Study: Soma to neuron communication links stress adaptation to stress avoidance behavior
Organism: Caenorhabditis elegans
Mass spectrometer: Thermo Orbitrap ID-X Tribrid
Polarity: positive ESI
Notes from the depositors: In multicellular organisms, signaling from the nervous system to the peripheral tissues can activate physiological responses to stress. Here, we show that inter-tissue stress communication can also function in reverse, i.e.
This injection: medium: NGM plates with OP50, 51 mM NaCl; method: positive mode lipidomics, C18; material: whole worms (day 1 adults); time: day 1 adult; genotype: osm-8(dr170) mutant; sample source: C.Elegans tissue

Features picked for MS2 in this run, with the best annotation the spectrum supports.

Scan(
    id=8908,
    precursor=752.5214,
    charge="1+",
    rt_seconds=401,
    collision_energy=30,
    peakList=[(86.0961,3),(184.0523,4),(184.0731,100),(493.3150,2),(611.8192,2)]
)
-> Lipid: PC 34:5 (C42H74NO8P, [M+H]+).
Peaks:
184.0731 C5H15NO4P+

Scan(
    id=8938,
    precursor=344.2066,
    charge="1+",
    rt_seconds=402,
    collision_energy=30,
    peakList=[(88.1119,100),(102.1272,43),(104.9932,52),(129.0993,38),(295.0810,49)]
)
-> The ion is C17H30NO6+. This ion alone may not settle the call. Confidence 0.91.
Peaks:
88.1119 C5H14N+
102.1272 C6H16N+

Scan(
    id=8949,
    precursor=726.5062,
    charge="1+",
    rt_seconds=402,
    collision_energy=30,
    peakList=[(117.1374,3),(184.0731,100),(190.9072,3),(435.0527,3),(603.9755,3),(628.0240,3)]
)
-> Lipid: PC 32:4 (C40H72NO8P, [M+H]+).
Peaks:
184.0731 C5H15NO4P+
